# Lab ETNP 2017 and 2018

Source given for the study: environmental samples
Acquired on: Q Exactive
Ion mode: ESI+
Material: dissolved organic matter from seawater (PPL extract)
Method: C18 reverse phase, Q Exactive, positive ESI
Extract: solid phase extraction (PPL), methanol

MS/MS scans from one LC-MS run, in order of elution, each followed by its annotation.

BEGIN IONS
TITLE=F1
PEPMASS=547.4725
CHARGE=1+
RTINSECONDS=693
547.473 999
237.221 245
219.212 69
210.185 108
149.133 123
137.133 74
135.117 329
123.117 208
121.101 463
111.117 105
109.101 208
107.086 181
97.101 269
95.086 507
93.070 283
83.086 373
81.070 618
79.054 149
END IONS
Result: The ion is C35H63O4+. Likely class: Glycerolipids. (p = 0.99).
Peak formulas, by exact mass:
547.473: C35H63O4+ precursor
237.221: C16H29O+
219.212: C16H27+
149.133: C11H17+
137.133: C10H17+
135.117: C10H15+
123.117: C9H15+
121.101: C9H13+
111.117: C8H15+
109.101: C8H13+
107.086: C8H11+
97.101: C7H13+
95.086: C7H11+
93.070: C7H9+
83.086: C6H11+
81.070: C6H9+
79.054: C6H7+

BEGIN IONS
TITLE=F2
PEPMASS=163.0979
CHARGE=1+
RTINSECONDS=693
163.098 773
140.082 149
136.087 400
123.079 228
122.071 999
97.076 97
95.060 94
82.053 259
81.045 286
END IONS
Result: The ion is C8H11N4+. (p = 1.00).
Peak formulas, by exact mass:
163.098: C8H11N4+ precursor
136.087: C7H10N3+
123.079: C6H9N3+•
122.071: C6H8N3+
97.076: C5H9N2+
95.060: C5H7N2+
81.045: C4H5N2+

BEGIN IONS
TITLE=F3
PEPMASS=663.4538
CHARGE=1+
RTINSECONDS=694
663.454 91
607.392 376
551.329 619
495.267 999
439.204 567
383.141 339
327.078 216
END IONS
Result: [M+H]+, C42H63O4P, CC(C)(C)c1ccc(OP(=O)(Oc2ccc(C(C)(C)C)cc2C(C)(C)C)Oc2ccc(C(C)(C)C)cc2C(C)(C)C)c(C(C)(C)C)c1, Tris(2,4-di-tert-butylphenyl)phosphate [level 2]. Belongs to Organic acids and derivatives > Organic phosphoric acids and derivatives.
Peak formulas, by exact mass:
663.454: C42H64O4P+ precursor
607.392: C38H56O4P+
551.329: C34H48O4P+
495.267: C30H40O4P+
439.204: C26H32O4P+
383.141: C22H24O4P+

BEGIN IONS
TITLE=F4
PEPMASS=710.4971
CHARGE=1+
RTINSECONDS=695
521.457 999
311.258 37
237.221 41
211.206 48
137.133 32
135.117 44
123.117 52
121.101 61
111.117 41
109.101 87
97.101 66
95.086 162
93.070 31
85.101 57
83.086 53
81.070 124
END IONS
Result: Level 3: PG 30:1 | C36H69O10P | [M+NH4]+.
Peak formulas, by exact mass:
521.457: C33H61O4+
237.221: C16H29O+
211.206: C14H27O+
135.117: C10H15+
123.117: C9H15+
121.101: C9H13+
111.117: C8H15+
109.101: C8H13+
97.101: C7H13+
95.086: C7H11+
85.101: C6H13+
83.086: C6H11+
81.070: C6H9+

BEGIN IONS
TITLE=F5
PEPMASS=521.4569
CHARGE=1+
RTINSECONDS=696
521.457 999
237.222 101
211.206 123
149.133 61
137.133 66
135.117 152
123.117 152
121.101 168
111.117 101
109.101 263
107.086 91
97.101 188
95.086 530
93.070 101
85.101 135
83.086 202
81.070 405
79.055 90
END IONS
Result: The ion is C33H61O4+. Likely class: Glycerolipids. (p = 1.00).
Peak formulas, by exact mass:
521.457: C33H61O4+ precursor
237.222: C16H29O+
211.206: C14H27O+
149.133: C11H17+
137.133: C10H17+
135.117: C10H15+
123.117: C9H15+
121.101: C9H13+
111.117: C8H15+
109.101: C8H13+
107.086: C8H11+
97.101: C7H13+
95.086: C7H11+
93.070: C7H9+
85.101: C6H13+
83.086: C6H11+
81.070: C6H9+
79.055: C6H7+

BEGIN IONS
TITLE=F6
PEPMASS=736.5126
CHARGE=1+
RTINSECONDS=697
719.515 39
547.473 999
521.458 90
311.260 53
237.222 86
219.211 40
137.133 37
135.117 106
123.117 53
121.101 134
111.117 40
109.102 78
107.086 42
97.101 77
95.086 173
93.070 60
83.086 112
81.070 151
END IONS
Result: Lipid: PG 32:2 (C38H71O10P, [M+NH4]+).
Peak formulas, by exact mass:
547.473: C35H63O4+
521.458: C33H61O4+
237.222: C16H29O+
219.211: C16H27+
135.117: C10H15+
123.117: C9H15+
121.101: C9H13+
111.117: C8H15+
109.102: C8H13+
107.086: C8H11+
97.101: C7H13+
95.086: C7H11+
93.070: C7H9+
83.086: C6H11+
81.070: C6H9+

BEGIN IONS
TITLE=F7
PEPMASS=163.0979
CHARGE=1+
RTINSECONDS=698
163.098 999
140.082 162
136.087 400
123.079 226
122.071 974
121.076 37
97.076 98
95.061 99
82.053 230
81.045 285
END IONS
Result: The ion is C8H11N4+. (p = 1.00).
Peak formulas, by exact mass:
163.098: C8H11N4+ precursor
136.087: C7H10N3+
123.079: C6H9N3+•
122.071: C6H8N3+
97.076: C5H9N2+
95.061: C5H7N2+
81.045: C4H5N2+

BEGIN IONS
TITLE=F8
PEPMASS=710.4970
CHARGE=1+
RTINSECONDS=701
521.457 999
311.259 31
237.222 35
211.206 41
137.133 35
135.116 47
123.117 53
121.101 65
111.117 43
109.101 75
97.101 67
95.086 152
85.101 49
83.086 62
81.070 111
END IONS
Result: Level 3: PG 30:1 | C36H69O10P | [M+NH4]+.
Peak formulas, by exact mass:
521.457: C33H61O4+
211.206: C14H27O+
135.116: C10H15+
123.117: C9H15+
121.101: C9H13+
111.117: C8H15+
109.101: C8H13+
97.101: C7H13+
95.086: C7H11+
85.101: C6H13+
83.086: C6H11+
81.070: C6H9+

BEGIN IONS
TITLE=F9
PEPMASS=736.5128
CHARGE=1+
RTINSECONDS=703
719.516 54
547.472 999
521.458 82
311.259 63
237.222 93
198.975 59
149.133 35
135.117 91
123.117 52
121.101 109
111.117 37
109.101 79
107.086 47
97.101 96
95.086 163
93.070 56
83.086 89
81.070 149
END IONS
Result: Fragments are those of a phosphatidylglycerol (or its isomer BMP). Mass fits PG 32:2, C38H71O10P, as [M+NH4]+.
Peak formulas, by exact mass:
547.472: C35H63O4+
521.458: C33H61O4+
311.259: C19H35O3+
237.222: C16H29O+
135.117: C10H15+
123.117: C9H15+
121.101: C9H13+
109.101: C8H13+
107.086: C8H11+
97.101: C7H13+
95.086: C7H11+
93.070: C7H9+
83.086: C6H11+
81.070: C6H9+

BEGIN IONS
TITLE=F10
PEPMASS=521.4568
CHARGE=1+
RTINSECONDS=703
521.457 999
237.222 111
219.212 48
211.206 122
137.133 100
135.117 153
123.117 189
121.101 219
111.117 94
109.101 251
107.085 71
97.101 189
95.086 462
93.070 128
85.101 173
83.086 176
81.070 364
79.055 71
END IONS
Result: The ion is C33H61O4+. Likely class: Glycerolipids. (p = 1.00).
Peak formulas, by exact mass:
521.457: C33H61O4+ precursor
237.222: C16H29O+
211.206: C14H27O+
137.133: C10H17+
135.117: C10H15+
123.117: C9H15+
121.101: C9H13+
111.117: C8H15+
109.101: C8H13+
107.085: C8H11+
97.101: C7H13+
95.086: C7H11+
93.070: C7H9+
85.101: C6H13+
83.086: C6H11+
81.070: C6H9+
79.055: C6H7+

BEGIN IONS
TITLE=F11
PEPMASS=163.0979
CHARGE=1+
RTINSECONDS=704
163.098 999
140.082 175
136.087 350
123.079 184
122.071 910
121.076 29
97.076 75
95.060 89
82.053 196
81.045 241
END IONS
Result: The ion is C8H11N4+. (p = 1.00).
Peak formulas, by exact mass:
163.098: C8H11N4+ precursor
136.087: C7H10N3+
123.079: C6H9N3+•
122.071: C6H8N3+
97.076: C5H9N2+
95.060: C5H7N2+
81.045: C4H5N2+

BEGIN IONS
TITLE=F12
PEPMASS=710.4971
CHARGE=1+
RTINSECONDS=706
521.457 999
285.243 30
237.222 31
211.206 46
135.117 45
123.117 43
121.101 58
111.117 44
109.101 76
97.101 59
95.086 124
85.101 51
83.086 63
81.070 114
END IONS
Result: phosphatidylglycerol (or its isomer BMP); PG 30:1; C36H69O10P; [M+NH4]+. Sum composition; the individual chains are not resolved.
Peak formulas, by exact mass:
521.457: C33H61O4+
211.206: C14H27O+
135.117: C10H15+
123.117: C9H15+
121.101: C9H13+
111.117: C8H15+
109.101: C8H13+
97.101: C7H13+
95.086: C7H11+
85.101: C6H13+
83.086: C6H11+
81.070: C6H9+

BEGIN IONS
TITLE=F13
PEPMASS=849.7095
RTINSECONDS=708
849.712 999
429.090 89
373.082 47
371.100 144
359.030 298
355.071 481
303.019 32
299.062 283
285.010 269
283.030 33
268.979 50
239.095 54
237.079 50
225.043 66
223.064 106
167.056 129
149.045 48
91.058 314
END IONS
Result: Unknown.

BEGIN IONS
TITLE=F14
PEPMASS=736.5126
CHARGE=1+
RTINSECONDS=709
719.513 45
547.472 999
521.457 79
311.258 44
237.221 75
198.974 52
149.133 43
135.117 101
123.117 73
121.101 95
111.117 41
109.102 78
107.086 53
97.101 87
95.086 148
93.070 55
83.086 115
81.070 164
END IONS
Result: phosphatidylglycerol (or its isomer BMP); PG 32:2; C38H71O10P; [M+NH4]+.
Peak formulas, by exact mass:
547.472: C35H63O4+
521.457: C33H61O4+
311.258: C19H35O3+
237.221: C16H29O+
149.133: C11H17+
135.117: C10H15+
123.117: C9H15+
121.101: C9H13+
111.117: C8H15+
109.102: C8H13+
107.086: C8H11+
97.101: C7H13+
95.086: C7H11+
93.070: C7H9+
83.086: C6H11+
81.070: C6H9+

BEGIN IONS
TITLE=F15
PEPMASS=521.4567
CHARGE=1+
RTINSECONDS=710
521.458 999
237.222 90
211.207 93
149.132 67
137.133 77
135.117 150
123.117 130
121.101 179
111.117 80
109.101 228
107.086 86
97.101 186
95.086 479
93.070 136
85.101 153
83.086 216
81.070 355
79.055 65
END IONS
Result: The ion is C33H61O4+. Likely class: Glycerolipids. (p = 1.00).
Peak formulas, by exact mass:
521.458: C33H61O4+ precursor
237.222: C16H29O+
211.207: C14H27O+
149.132: C11H17+
137.133: C10H17+
135.117: C10H15+
123.117: C9H15+
121.101: C9H13+
111.117: C8H15+
109.101: C8H13+
107.086: C8H11+
97.101: C7H13+
95.086: C7H11+
93.070: C7H9+
85.101: C6H13+
83.086: C6H11+
81.070: C6H9+
79.055: C6H7+

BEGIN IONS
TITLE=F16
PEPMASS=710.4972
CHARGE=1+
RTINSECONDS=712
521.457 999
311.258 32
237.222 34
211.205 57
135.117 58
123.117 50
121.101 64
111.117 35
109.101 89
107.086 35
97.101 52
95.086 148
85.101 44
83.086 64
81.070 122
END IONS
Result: Fragments are those of a phosphatidylglycerol (or its isomer BMP). Mass fits PG 30:1, C36H69O10P, as [M+NH4]+. Sum composition; the individual chains are not resolved.
Peak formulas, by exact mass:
521.457: C33H61O4+
211.205: C14H27O+
135.117: C10H15+
123.117: C9H15+
121.101: C9H13+
109.101: C8H13+
97.101: C7H13+
95.086: C7H11+
85.101: C6H13+
83.086: C6H11+
81.070: C6H9+

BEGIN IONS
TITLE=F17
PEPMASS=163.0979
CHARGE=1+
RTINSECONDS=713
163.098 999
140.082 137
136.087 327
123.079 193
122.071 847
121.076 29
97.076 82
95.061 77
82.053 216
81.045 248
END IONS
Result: The ion is C8H11N4+. (p = 1.00).
Peak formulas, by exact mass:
163.098: C8H11N4+ precursor
136.087: C7H10N3+
123.079: C6H9N3+•
122.071: C6H8N3+
97.076: C5H9N2+
95.061: C5H7N2+
81.045: C4H5N2+

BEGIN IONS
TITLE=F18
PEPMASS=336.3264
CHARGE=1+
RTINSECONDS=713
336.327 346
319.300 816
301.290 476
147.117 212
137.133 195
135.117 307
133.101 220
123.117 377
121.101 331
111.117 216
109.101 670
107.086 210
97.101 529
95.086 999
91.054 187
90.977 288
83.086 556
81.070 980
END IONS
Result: C22H42NO+; most likely C22H41NO as [M+H]+. No structure assigned. (p = 0.94).
Peak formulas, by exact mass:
336.327: C22H42NO+ precursor
319.300: C22H39O+
301.290: C22H37+
147.117: C11H15+
137.133: C10H17+
135.117: C10H15+
133.101: C10H13+
123.117: C9H15+
121.101: C9H13+
111.117: C8H15+
109.101: C8H13+
107.086: C8H11+
97.101: C7H13+
95.086: C7H11+
91.054: C7H7+
83.086: C6H11+
81.070: C6H9+

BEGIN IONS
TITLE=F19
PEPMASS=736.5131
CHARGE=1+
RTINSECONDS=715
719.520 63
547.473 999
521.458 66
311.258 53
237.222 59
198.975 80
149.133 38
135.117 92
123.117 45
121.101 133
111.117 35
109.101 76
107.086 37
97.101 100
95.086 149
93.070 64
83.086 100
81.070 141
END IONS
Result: PG 32:2, C38H71O10P, [M+NH4]+; phosphatidylglycerol (or its isomer BMP) by its class-specific fragments.
Peak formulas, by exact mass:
547.473: C35H63O4+
521.458: C33H61O4+
311.258: C19H35O3+
237.222: C16H29O+
135.117: C10H15+
123.117: C9H15+
121.101: C9H13+
109.101: C8H13+
97.101: C7H13+
95.086: C7H11+
93.070: C7H9+
83.086: C6H11+
81.070: C6H9+

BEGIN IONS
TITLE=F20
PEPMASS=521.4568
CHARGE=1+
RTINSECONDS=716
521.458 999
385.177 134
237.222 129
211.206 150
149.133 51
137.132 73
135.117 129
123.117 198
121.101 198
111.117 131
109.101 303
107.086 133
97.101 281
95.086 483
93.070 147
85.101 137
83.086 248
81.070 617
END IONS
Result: The ion is C33H61O4+. Likely class: Glycerolipids. (p = 1.00).
Peak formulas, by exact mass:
521.458: C33H61O4+ precursor
237.222: C16H29O+
211.206: C14H27O+
149.133: C11H17+
137.132: C10H17+
135.117: C10H15+
123.117: C9H15+
121.101: C9H13+
111.117: C8H15+
109.101: C8H13+
107.086: C8H11+
97.101: C7H13+
95.086: C7H11+
93.070: C7H9+
85.101: C6H13+
83.086: C6H11+
81.070: C6H9+

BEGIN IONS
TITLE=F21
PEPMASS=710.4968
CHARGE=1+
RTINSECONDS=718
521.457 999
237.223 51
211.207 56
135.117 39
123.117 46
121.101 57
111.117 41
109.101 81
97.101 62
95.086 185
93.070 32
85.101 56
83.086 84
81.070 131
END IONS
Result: Level 3: PG 30:1 | C36H69O10P | [M+NH4]+.
Peak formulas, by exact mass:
521.457: C33H61O4+
211.207: C14H27O+
123.117: C9H15+
121.101: C9H13+
111.117: C8H15+
109.101: C8H13+
97.101: C7H13+
95.086: C7H11+
85.101: C6H13+
83.086: C6H11+
81.070: C6H9+

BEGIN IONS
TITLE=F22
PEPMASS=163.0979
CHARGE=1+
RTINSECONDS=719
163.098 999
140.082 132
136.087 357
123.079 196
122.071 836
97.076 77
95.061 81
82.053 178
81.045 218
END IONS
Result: The ion is C8H11N4+. (p = 1.00).
Peak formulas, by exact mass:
163.098: C8H11N4+ precursor
136.087: C7H10N3+
123.079: C6H9N3+•
122.071: C6H8N3+
97.076: C5H9N2+
95.061: C5H7N2+
81.045: C4H5N2+

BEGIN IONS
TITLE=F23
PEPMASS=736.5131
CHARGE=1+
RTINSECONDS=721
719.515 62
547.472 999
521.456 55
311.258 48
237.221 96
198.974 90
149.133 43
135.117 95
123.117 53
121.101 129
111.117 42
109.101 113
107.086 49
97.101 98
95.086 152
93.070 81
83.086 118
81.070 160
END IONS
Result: Lipid: PG 32:2 (C38H71O10P, [M+NH4]+).
Peak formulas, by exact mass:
547.472: C35H63O4+
521.456: C33H61O4+
311.258: C19H35O3+
237.221: C16H29O+
149.133: C11H17+
135.117: C10H15+
123.117: C9H15+
121.101: C9H13+
111.117: C8H15+
109.101: C8H13+
107.086: C8H11+
97.101: C7H13+
95.086: C7H11+
93.070: C7H9+
83.086: C6H11+
81.070: C6H9+

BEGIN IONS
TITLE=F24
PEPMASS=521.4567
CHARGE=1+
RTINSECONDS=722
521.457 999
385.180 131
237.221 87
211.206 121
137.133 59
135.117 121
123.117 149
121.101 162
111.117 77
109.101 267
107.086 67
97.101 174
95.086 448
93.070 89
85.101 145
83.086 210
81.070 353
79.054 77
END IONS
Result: C33H61O4+; most likely C33H62O5 as [M+H-H2O]+. No structure assigned. (p = 0.98).
Peak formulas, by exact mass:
521.457: C33H61O4+ precursor
211.206: C14H27O+
137.133: C10H17+
135.117: C10H15+
123.117: C9H15+
121.101: C9H13+
111.117: C8H15+
109.101: C8H13+
107.086: C8H11+
97.101: C7H13+
95.086: C7H11+
93.070: C7H9+
85.101: C6H13+
83.086: C6H11+
81.070: C6H9+
79.054: C6H7+

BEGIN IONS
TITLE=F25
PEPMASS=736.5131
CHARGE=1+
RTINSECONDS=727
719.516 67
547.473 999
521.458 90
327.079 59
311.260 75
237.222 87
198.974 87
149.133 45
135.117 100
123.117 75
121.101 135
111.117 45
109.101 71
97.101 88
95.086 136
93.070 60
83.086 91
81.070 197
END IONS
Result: Fragments are those of a phosphatidylglycerol (or its isomer BMP). Mass fits PG 32:2, C38H71O10P, as [M+NH4]+.
Peak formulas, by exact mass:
547.473: C35H63O4+
521.458: C33H61O4+
311.260: C19H35O3+
237.222: C16H29O+
149.133: C11H17+
135.117: C10H15+
123.117: C9H15+
121.101: C9H13+
111.117: C8H15+
109.101: C8H13+
97.101: C7H13+
95.086: C7H11+
93.070: C7H9+
83.086: C6H11+
81.070: C6H9+

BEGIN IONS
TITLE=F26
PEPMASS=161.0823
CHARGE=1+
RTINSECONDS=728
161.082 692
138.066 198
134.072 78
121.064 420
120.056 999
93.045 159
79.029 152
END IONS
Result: The ion is C8H9N4+. (p = 1.00).
Peak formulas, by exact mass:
161.082: C8H9N4+ precursor
134.072: C7H8N3+
121.064: C6H7N3+•
120.056: C6H6N3+
93.045: C5H5N2+
79.029: C4H3N2+

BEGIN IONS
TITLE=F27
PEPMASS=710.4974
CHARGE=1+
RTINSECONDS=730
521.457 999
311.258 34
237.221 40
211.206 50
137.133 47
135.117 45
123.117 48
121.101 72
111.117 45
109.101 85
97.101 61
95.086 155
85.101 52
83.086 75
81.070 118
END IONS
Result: Fragments are those of a phosphatidylglycerol (or its isomer BMP). Mass fits PG 30:1, C36H69O10P, as [M+NH4]+.
Peak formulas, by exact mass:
521.457: C33H61O4+
211.206: C14H27O+
137.133: C10H17+
135.117: C10H15+
123.117: C9H15+
121.101: C9H13+
111.117: C8H15+
109.101: C8H13+
97.101: C7H13+
95.086: C7H11+
85.101: C6H13+
83.086: C6H11+
81.070: C6H9+

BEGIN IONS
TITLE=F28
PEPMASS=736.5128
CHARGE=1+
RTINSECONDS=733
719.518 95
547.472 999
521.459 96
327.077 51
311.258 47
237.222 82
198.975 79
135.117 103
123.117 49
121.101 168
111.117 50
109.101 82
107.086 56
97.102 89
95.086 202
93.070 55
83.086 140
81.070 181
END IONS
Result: phosphatidylglycerol (or its isomer BMP); PG 32:2; C38H71O10P; [M+NH4]+.
Peak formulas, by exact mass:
547.472: C35H63O4+
311.258: C19H35O3+
237.222: C16H29O+
135.117: C10H15+
123.117: C9H15+
121.101: C9H13+
111.117: C8H15+
109.101: C8H13+
107.086: C8H11+
97.102: C7H13+
95.086: C7H11+
93.070: C7H9+
83.086: C6H11+
81.070: C6H9+

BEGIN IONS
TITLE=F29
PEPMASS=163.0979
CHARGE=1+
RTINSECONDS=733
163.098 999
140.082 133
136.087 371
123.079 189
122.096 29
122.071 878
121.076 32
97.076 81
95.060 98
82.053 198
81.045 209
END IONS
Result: The ion is C8H11N4+. (p = 1.00).
Peak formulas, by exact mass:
163.098: C8H11N4+ precursor
136.087: C7H10N3+
123.079: C6H9N3+•
122.071: C6H8N3+
97.076: C5H9N2+
95.060: C5H7N2+
81.045: C4H5N2+
